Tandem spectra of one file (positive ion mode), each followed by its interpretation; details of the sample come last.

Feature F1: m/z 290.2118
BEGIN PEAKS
m=69.070 i=87 C5H9+
m=81.070 i=19 C6H9+
m=131.049 i=24 C9H7O+ loss of C9H21NO
m=137.060 i=43 C8H9O2+ loss of C10H19N
m=149.060 i=100 C9H9O2+ loss of C9H19N
m=161.060 i=24 C10H9O2+ loss of C8H19N
m=163.075 i=31 C10H11O2+ loss of C8H17N
m=175.076 i=28 C11H11O2+ loss of C7H17N
m=177.091 i=18 C11H13O2+ loss of C7H15N
m=189.091 i=29 C12H13O2+ loss of C6H15N
END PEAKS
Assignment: The ion is C18H28NO2+. (p = 1.00). RT = 6.7 min

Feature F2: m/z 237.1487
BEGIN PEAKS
m=81.070 i=37 C6H9+ loss of C8H12O3
m=85.028 i=41
m=93.070 i=71 C7H9+ loss of C7H12O3
m=109.065 i=100 C7H9O+ loss of C7H12O2
m=121.065 i=59 C8H9O+ loss of C6H12O2
m=131.085 i=37 C10H11+ loss of C4H10O3
m=135.080 i=50 C9H11O+ loss of C5H10O2
m=137.059 i=41 C8H9O2+ loss of C6H12O
m=159.117 i=94 C12H15+ loss of C2H6O3
m=163.075 i=50 C10H11O2+ loss of C4H10O
END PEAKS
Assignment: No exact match. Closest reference: Jasmonic acid, CCC=CCC1C(=O)CCC1CC(=O)O ([M+H]+ 211.1329), shifted by +26.0157 (+C2H2). Likely C14H20O3, observed as [M+H]+. The scaffold is a hypothesis. RT = 6.7 min

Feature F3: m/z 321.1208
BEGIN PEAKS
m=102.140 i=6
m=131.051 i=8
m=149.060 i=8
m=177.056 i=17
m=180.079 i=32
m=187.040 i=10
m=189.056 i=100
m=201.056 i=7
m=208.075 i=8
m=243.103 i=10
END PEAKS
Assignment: No annotation. RT = 6.8 min

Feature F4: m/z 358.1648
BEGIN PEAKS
m=93.070 i=3
m=121.065 i=31 C8H9O+
m=162.067 i=5
m=178.062 i=4
m=189.055 i=3
m=190.062 i=29 C11H10O3+•
m=191.034 i=6 C10H7O4+ loss of C10H17NO
m=193.086 i=26 C11H13O3+ loss of C9H11NO2
m=206.057 i=11 C11H10O4+•
m=221.081 i=100 C12H13O4+ loss of C8H11NO
END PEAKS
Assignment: The ion is C20H24NO5+. Class: Cinnamic acids and derivatives. (p = 1.00). RT = 6.8 min

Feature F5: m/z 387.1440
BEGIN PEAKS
m=103.054 i=4
m=131.049 i=7 C9H7O+
m=137.060 i=100 C8H9O2+
m=151.039 i=16 C8H7O3+
m=163.074 i=5 C10H11O2+
m=167.071 i=11 C9H11O3+
m=173.060 i=4 C11H9O2+
m=181.050 i=25 C9H9O4+
m=191.070 i=12 C11H11O3+ loss of C10H12O4
m=220.923 i=3
END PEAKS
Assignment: The ion is C21H23O7+. (p = 1.00). RT = 6.9 min

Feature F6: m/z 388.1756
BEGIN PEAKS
m=151.075 i=10 C9H11O2+
m=162.068 i=4
m=178.063 i=3
m=189.055 i=3
m=190.062 i=25 C11H10O3+•
m=191.034 i=5 C10H7O4+ loss of C11H19NO2
m=191.070 i=3
m=193.086 i=22 C11H13O3+ loss of C10H13NO3
m=206.057 i=9
m=221.081 i=100 C12H13O4+ loss of C9H13NO2
END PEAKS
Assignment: The ion is C21H26NO6+. Class: Cinnamic acids and derivatives. (p = 1.00). RT = 7.0 min

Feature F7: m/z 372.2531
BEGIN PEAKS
m=69.069 i=33 C5H9+
m=81.069 i=57 C6H9+
m=95.085 i=13 C7H11+
m=109.101 i=8 C8H13+
m=149.059 i=7 C9H9O2+
m=175.075 i=13 C11H11O2+ loss of C12H23NO
m=187.075 i=6 C12H11O2+ loss of C11H23NO
m=191.094 i=100 C11H13NO2+•
m=192.101 i=18 C11H14NO2+ loss of C12H20O
m=201.091 i=9 C13H13O2+ loss of C10H21NO
END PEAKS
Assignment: Ion formula probably C23H34NO3+. (p = 0.82). RT = 7.2 min

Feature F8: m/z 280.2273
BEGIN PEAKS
m=81.070 i=61 C6H9+ loss of C11H21NO2
m=93.070 i=25 C7H9+ loss of C10H21NO2
m=95.085 i=100 C7H11+ loss of C10H19NO2
m=105.070 i=49 C8H9+ loss of C9H21NO2
m=107.085 i=62 C8H11+ loss of C9H19NO2
m=109.101 i=82 C8H13+ loss of C9H17NO2
m=119.085 i=39 C9H11+ loss of C8H19NO2
m=121.101 i=31 C9H13+ loss of C8H17NO2
m=147.117 i=64 C11H15+ loss of C6H15NO2
m=203.180 i=37 C15H23+ loss of C2H7NO2
END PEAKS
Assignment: Ion formula probably C17H30NO2+. (p = 0.78). RT = 7.2 min

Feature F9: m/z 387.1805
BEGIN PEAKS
m=137.060 i=24 C8H9O2+
m=148.052 i=3
m=151.075 i=14 C9H11O2+
m=166.062 i=5
m=167.070 i=58 C9H11O3+
m=181.049 i=1
m=181.086 i=100 C10H13O3+
m=201.091 i=1
m=205.086 i=2
m=219.102 i=2
END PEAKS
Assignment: The ion is C22H27O6+. (p = 1.00). RT = 7.3 min

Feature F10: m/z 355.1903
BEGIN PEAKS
m=136.052 i=11 C8H8O2+•
m=137.060 i=4 C8H9O2+
m=147.080 i=5 C10H11O+
m=151.075 i=100 C9H11O2+
m=163.075 i=7 C10H11O2+ loss of C12H16O2
m=165.091 i=10 C10H13O2+ loss of C12H14O2
m=177.091 i=14 C11H13O2+ loss of C11H14O2
m=189.091 i=3
m=191.106 i=4
m=340.168 i=4
END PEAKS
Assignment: The ion is C22H27O4+. (p = 0.99). RT = 7.3 min

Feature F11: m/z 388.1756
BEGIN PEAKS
m=151.075 i=9 C9H11O2+
m=162.067 i=6
m=178.062 i=2
m=189.054 i=2 C11H9O3+ loss of C10H17NO3
m=190.062 i=24 C11H10O3+•
m=191.034 i=5
m=191.070 i=2
m=193.086 i=21 C11H13O3+ loss of C10H13NO3
m=206.057 i=8
m=221.081 i=100 C12H13O4+ loss of C9H13NO2
END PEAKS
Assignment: Level 3: related to the [M+H]+ ion of n-feruloyl-3-methoxytyramine, COc1cc(C=CC(O)=NCCc2ccc(O)c(OC)c2)ccc1O, with +C2H4O (+44.0262 Da). Likely C21H25NO6, observed as [M+H]+. The scaffold is a hypothesis. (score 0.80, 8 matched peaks). RT = 7.4 min

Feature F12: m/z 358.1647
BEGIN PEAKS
m=123.044 i=19 C7H7O2+
m=131.049 i=42 C9H7O+
m=135.044 i=33 C8H7O2+
m=135.080 i=13 C9H11O+
m=136.052 i=76 C8H8O2+•
m=137.060 i=100 C8H9O2+
m=138.067 i=24 C8H10O2+•
m=145.065 i=18 C10H9O+
m=173.060 i=13 C11H9O2+ loss of C9H15NO3
m=175.039 i=19 C10H7O3+ loss of C10H17NO2
END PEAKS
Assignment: The ion is C20H24NO5+. (p = 1.00). RT = 7.7 min

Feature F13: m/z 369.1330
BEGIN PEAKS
m=81.033 i=38 C5H5O+
m=135.044 i=100 C8H7O2+
m=136.052 i=5
m=151.075 i=43 C9H11O2+
m=165.055 i=23 C9H9O3+
m=179.071 i=3
m=188.083 i=5
m=201.091 i=9 C13H13O2+ loss of C8H8O4
m=203.107 i=3
m=231.102 i=5 C14H15O3+ loss of C7H6O3
END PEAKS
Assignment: Ion C21H21O6+, likely [M+H]+ of C21H20O6; structure open. (p = 0.81). RT = 7.7 min.
Structure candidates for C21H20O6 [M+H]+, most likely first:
  0.13 Kaerophyllin, COc1ccc(C=C2C(=O)OCC2Cc2ccc3c(c2)OCO3)cc1OC
  0.05 Suchilactone, COc1ccc(CC2COC(=O)C2=Cc2ccc3c(c2)OCO3)cc1OC
  0.82 not listed

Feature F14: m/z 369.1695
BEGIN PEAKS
m=81.033 i=34 C5H5O+
m=135.044 i=100 C8H7O2+
m=136.052 i=4
m=151.075 i=37 C9H11O2+
m=165.055 i=20 C9H9O3+
m=179.070 i=2
m=188.084 i=4
m=201.091 i=6 C13H13O2+ loss of C9H12O3
m=203.107 i=5 C13H15O2+ loss of C9H10O3
m=231.102 i=2
END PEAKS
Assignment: Ion formula probably C22H25O5+. (p = 0.79). RT = 7.8 min

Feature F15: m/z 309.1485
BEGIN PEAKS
m=103.054 i=11 C8H7+
m=105.069 i=9 C8H9+
m=121.065 i=33 C8H9O+ loss of C12H12O2
m=133.065 i=100 C9H9O+ loss of C11H12O2
m=146.072 i=19 C10H10O+•
m=147.080 i=26 C10H11O+ loss of C10H10O2
m=151.075 i=22 C9H11O2+ loss of C11H10O
m=163.075 i=13 C10H11O2+ loss of C10H10O
m=165.091 i=27 C10H13O2+ loss of C10H8O
m=177.091 i=85 C11H13O2+ loss of C9H8O
END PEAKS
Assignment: The ion is C20H21O3+. (p = 0.99). RT = 8.0 min

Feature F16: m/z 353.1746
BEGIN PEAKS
m=121.065 i=4 C8H9O+
m=136.052 i=3
m=146.073 i=9
m=150.068 i=7
m=151.075 i=35 C9H11O2+
m=165.091 i=100 C10H13O2+ loss of C12H12O2
m=177.091 i=71 C11H13O2+ loss of C11H12O2
m=189.091 i=17 C12H13O2+ loss of C10H12O2
m=201.091 i=6 C13H13O2+ loss of C9H12O2
m=322.157 i=4
END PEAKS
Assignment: Ion formula probably C22H25O4+. (p = 0.82). RT = 8.1 min

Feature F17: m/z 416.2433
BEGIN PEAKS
m=138.067 i=3
m=151.075 i=44 C9H11O2+
m=152.079 i=15
m=153.080 i=6
m=167.070 i=8 C9H11O3+
m=169.086 i=35 C9H13O3+
m=177.091 i=6 C11H13O2+
m=181.086 i=100 C10H13O3+
m=182.094 i=16 C10H14O3+•
m=218.092 i=4
END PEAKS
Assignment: The ion is C24H34NO5+. (p = 0.98). RT = 8.1 min

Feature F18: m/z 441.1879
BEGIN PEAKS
m=71.930 i=3
m=159.041 i=5 C8H8NaO2+
m=189.052 i=18 C9H10NaO3+
m=190.060 i=4 C9H11NaO3+•
m=201.088 i=6 C11H14NaO2+
m=245.079 i=9 C12H14NaO4+ loss of C11H16O3
m=354.346 i=3
m=371.830 i=3
m=426.165 i=10 C22H27NaO7+•
m=441.188 i=100 precursor
END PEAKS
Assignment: Ion C23H30NaO7+, likely [M+Na]+ of C23H30O7; structure open. (p = 0.95). RT = 8.1 min

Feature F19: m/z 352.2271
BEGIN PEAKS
m=202.086 i=5 C12H12NO2+ loss of C11H18
m=252.102 i=32 C16H14NO2+ loss of C7H16
m=254.117 i=9 C16H16NO2+ loss of C7H14
m=258.147 i=5
m=266.117 i=10 C17H16NO2+ loss of C6H14
m=267.125 i=8 C17H17NO2+•
m=268.133 i=50 C17H18NO2+ loss of C6H12
m=269.142 i=4
m=270.148 i=8 C17H20NO2+ loss of C6H10
m=352.227 i=100 precursor
END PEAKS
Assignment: The ion is C23H30NO2+. (p = 1.00). RT = 8.2 min

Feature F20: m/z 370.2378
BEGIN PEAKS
m=202.086 i=17 C12H12NO2+ loss of C11H20O
m=230.118 i=12 C14H16NO2+ loss of C9H16O
m=270.149 i=58 C17H20NO2+ loss of C6H12O
m=286.144 i=11 C17H20NO3+ loss of C6H12
m=287.151 i=17 C17H21NO3+•
m=288.160 i=61 C17H22NO3+ loss of C6H10
m=312.196 i=13 C20H26NO2+ loss of C3H6O
m=342.242 i=100 C22H32NO2+ loss of CO
m=352.227 i=12 C23H30NO2+ loss of H2O
m=370.237 i=55 precursor
END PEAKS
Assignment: The ion is C23H32NO3+. (p = 1.00). RT = 8.2 min

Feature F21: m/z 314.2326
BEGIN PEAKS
m=71.049 i=50 C4H7O+
m=81.070 i=14 C6H9+
m=93.070 i=16 C7H9+
m=95.085 i=52 C7H11+
m=99.044 i=100 C5H7O2+
m=105.070 i=29 C8H9+
m=107.085 i=15 C8H11+
m=119.085 i=19 C9H11+ loss of C8H21NO4
m=123.080 i=33 C8H11O+ loss of C9H21NO3
m=147.117 i=28 C11H15+ loss of C6H17NO4
END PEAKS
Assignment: The ion is C17H32NO4+. (p = 0.96). RT = 8.3 min

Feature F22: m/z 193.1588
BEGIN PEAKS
m=55.054 i=37 C4H7+ loss of C9H14O
m=67.054 i=100 C5H7+ loss of C8H14O
m=79.054 i=57 C6H7+ loss of C7H14O
m=81.070 i=79 C6H9+ loss of C7H12O
m=91.054 i=65 C7H7+ loss of C6H14O
m=93.070 i=42 C7H9+ loss of C6H12O
m=95.085 i=91 C7H11+ loss of C6H10O
m=105.070 i=60 C8H9+ loss of C5H12O
m=119.085 i=38 C9H11+ loss of C4H10O
m=133.101 i=25 C10H13+ loss of C3H8O
END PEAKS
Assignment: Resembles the [M+H]+ spectrum of b-Caryophyllene oxide (C=C1CCC2OC2(C)CCC2C1CC2(C)C, m/z 221.1900); the precursor differs by -C2H4. Ion C13H21O+, neutral C13H20O. The formula is firmer than the structure. RT = 8.4 min

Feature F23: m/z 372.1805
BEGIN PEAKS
m=81.070 i=21 C6H9+
m=135.044 i=40 C8H7O2+
m=135.080 i=21 C9H11O+
m=136.052 i=74 C8H8O2+•
m=137.060 i=56 C8H9O2+
m=151.075 i=100 C9H11O2+
m=152.083 i=42 C9H12O2+•
m=177.091 i=53 C11H13O2+ loss of C10H13NO3
m=190.062 i=17 C11H10O3+•
m=221.081 i=45 C12H13O4+ loss of C9H13NO
END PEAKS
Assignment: The ion is C21H26NO5+. Class: Cinnamic acids and derivatives. (p = 0.99). RT = 8.5 min

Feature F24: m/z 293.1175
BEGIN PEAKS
m=103.054 i=25 C8H7+ loss of C11H10O3
m=105.070 i=22 C8H9+ loss of C11H8O3
m=107.049 i=8 C7H7O+ loss of C12H10O2
m=121.065 i=15 C8H9O+ loss of C11H8O2
m=131.049 i=90 C9H7O+ loss of C10H10O2
m=133.065 i=100 C9H9O+ loss of C10H8O2
m=135.044 i=15 C8H7O2+ loss of C11H10O
m=149.060 i=20 C9H9O2+ loss of C10H8O
m=161.060 i=54 C10H9O2+ loss of C9H8O
m=173.060 i=6 C11H9O2+ loss of C8H8O
END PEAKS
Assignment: The ion is C19H17O3+. (p = 0.99). RT = 8.6 min

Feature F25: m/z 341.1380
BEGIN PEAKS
m=105.070 i=4 C8H9+
m=131.049 i=16 C9H7O+
m=133.065 i=22 C9H9O+
m=134.036 i=5
m=135.044 i=100 C8H7O2+
m=145.065 i=4 C10H9O+ loss of C10H12O4
m=149.060 i=16 C9H9O2+ loss of C11H12O3
m=161.060 i=15 C10H9O2+ loss of C10H12O3
m=173.060 i=4 C11H9O2+ loss of C9H12O3
m=187.076 i=4 C12H11O2+ loss of C8H10O3
END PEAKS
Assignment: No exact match. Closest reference: Knemolic acid B, O=C(O)c1c(O)cccc1CCCCCCc1ccc2c(c1)OCO2 ([M+H-H2O]+ 325.1434), shifted by +15.9949 (+O). Ion formula C20H21O5+. Most simply an extra oxygen (hydroxylated or oxidized form), position undetermined. The scaffold is a hypothesis. RT = 8.6 min

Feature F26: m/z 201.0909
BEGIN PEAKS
m=55.934 i=21
m=72.937 i=9
m=90.947 i=8
m=113.963 i=12
m=115.054 i=30 C9H7+ loss of C4H6O2
m=128.062 i=98 C10H8+•
m=143.085 i=100 C11H11+ loss of C2H2O2
m=145.065 i=9 C10H9O+ loss of C3H4O
m=171.080 i=21 C12H11O+ loss of CH2O
m=173.060 i=9 C11H9O2+ loss of C2H4
END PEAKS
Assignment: The ion is C13H13O2+. (p = 0.99). RT = 8.6 min

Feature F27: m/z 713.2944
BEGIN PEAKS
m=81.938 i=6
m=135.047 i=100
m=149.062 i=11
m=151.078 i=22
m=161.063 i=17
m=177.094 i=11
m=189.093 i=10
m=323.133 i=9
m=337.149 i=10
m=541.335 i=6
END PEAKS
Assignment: No annotation. RT = 8.7 min

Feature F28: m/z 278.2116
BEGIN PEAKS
m=58.065 i=100 C3H8N+
m=81.070 i=27 C6H9+ loss of C11H19NO2
m=93.070 i=27 C7H9+ loss of C10H19NO2
m=105.070 i=38 C8H9+ loss of C9H19NO2
m=107.086 i=36 C8H11+ loss of C9H17NO2
m=131.086 i=45
m=145.102 i=77
m=159.118 i=64
m=173.134 i=35
m=201.165 i=85
END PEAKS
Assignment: The ion is C17H28NO2+. (p = 0.99). RT = 8.8 min

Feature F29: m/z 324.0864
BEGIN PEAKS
m=135.044 i=22 C8H7O2+ loss of C10H7NO3
m=136.048 i=14
m=235.064 i=31
m=263.058 i=62 C16H9NO3+•
m=291.053 i=68
m=292.061 i=13 C17H10NO4+ loss of CH4O
m=306.076 i=39 C18H12NO4+ loss of H2O
m=308.056 i=77 C17H10NO5+ loss of CH4
m=309.064 i=65 C17H11NO5+•
m=324.087 i=100 precursor
END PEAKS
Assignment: Ion C18H14NO5+, likely [M+H]+ of C18H13NO5; structure open. (p = 0.94). RT = 8.8 min

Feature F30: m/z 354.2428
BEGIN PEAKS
m=69.070 i=31 C5H9+
m=81.070 i=55 C6H9+
m=95.085 i=16 C7H11+
m=109.101 i=12 C8H13+
m=121.101 i=10 C9H13+
m=133.101 i=35 C10H13+
m=147.117 i=10 C11H15+
m=202.086 i=58 C12H12NO2+ loss of C11H20
m=216.102 i=12 C13H14NO2+ loss of C10H18
m=217.110 i=100 C13H15NO2+•
END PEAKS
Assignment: The ion is C23H32NO2+. Class: Prenol lipids. (p = 0.98). RT = 8.9 min

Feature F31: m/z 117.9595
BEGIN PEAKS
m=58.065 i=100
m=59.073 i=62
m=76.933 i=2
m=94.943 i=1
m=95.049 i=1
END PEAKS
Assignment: Unassigned. RT = 9.0 min

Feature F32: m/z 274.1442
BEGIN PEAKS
m=69.070 i=37 C5H9+
m=70.065 i=15 C4H8N+
m=72.080 i=12 C4H10N+
m=81.070 i=32 C6H9+ loss of C10H11NO3
m=95.085 i=10 C7H11+ loss of C9H9NO3
m=122.096 i=100 C8H12N+ loss of C8H8O3
m=135.044 i=24 C8H7O2+ loss of C8H13NO
m=137.120 i=18
m=138.128 i=18 C9H16N+ loss of C7H4O3
m=201.055 i=10
END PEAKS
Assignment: Ion C16H20NO3+, likely [M+H]+ of C16H19NO3; structure open. (p = 0.71). RT = 9.1 min

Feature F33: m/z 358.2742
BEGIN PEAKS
m=69.070 i=100 C5H9+
m=81.070 i=58 C6H9+
m=95.085 i=36 C7H11+
m=109.101 i=22 C8H13+
m=137.060 i=46 C8H9O2+
m=149.060 i=74 C9H9O2+
m=163.075 i=22 C10H11O2+ loss of C13H25N
m=175.075 i=34 C11H11O2+ loss of C12H25N
m=189.091 i=26 C12H13O2+ loss of C11H23N
m=203.106 i=24 C13H15O2+ loss of C10H21N
END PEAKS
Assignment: Ion C23H36NO2+, likely [M+H]+ of C23H35NO2; structure open. Class: Prenol lipids. (p = 0.95). RT = 9.1 min

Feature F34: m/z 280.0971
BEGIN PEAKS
m=219.068 i=30 C15H9NO+•
m=235.063 i=7
m=236.071 i=42 C15H10NO2+ loss of C2H4O
m=237.078 i=2
m=247.062 i=5
m=248.070 i=4 C16H10NO2+ loss of CH4O
m=251.058 i=7
m=264.065 i=100 C16H10NO3+ loss of CH4
m=265.073 i=35 C16H11NO3+•
m=280.097 i=67 precursor
END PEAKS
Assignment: Ion C17H14NO3+, likely [M+H]+ of C17H13NO3; structure open. (p = 0.94). RT = 9.2 min.
Structure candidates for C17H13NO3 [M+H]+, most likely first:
  0.22 Aristolactam BII, COc1cc2c3c(cc4ccccc4c3c1OC)N=C2O
  0.07 COc1cc2ccnc3c2c(c1OC)-c1cc(O)ccc1-3
  0.04 COc1cc2ccnc3c2c(c1OC)-c1c(O)cccc1-3
  0.67 not listed

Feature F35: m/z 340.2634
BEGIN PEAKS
m=67.054 i=10 C5H7+
m=69.070 i=77 C5H9+
m=81.070 i=100 C6H9+
m=84.081 i=23 C5H10N+
m=93.070 i=8 C7H9+
m=95.085 i=27 C7H11+
m=96.080 i=37 C6H10N+
m=109.101 i=10 C8H13+
m=121.065 i=88 C8H9O+
m=204.138 i=19 C13H18NO+ loss of C10H16
END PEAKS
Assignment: The ion is C23H34NO+. Class: Prenol lipids. (p = 1.00). RT = 9.2 min

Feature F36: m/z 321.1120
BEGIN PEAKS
m=103.054 i=6 C8H7+
m=131.049 i=38 C9H7O+ loss of C11H10O3
m=135.044 i=37 C8H7O2+ loss of C12H10O2
m=149.060 i=100 C9H9O2+ loss of C11H8O2
m=161.060 i=95 C10H9O2+ loss of C10H8O2
m=173.060 i=23 C11H9O2+ loss of C9H8O2
m=185.060 i=6 C12H9O2+ loss of C8H8O2
m=233.096 i=6 C17H13O+ loss of C3H4O3
m=263.107 i=6 C18H15O2+ loss of C2H2O2
m=291.102 i=4
END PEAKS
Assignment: The ion is C20H17O4+. (p = 0.99). RT = 9.3 min

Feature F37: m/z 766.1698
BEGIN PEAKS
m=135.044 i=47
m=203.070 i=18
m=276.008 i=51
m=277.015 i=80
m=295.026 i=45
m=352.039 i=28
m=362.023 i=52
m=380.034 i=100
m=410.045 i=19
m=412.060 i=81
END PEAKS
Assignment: Not annotated. RT = 9.3 min

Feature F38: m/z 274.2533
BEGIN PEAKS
m=69.070 i=23 C5H9+
m=70.065 i=4
m=72.081 i=3
m=81.070 i=21 C6H9+ loss of C13H23N
m=95.073 i=3
m=95.085 i=7 C7H11+ loss of C12H21N
m=122.096 i=100 C8H12N+ loss of C11H20
m=124.112 i=5 C8H14N+ loss of C11H18
m=137.120 i=21
m=138.128 i=25 C9H16N+ loss of C10H16
END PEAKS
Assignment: Ion C19H32N+, likely [M+H]+ of C19H31N; structure open. (p = 0.86). RT = 9.4 min

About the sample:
Sample origin: Piper
Acquired on: Orbitrap ID-X
Preparation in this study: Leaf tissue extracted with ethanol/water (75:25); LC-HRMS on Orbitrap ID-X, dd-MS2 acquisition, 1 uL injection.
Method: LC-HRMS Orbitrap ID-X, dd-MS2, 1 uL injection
Material: leaf
Extract: ethanol/water 75:25
Title: Piper Plants LC-HRMS Screening
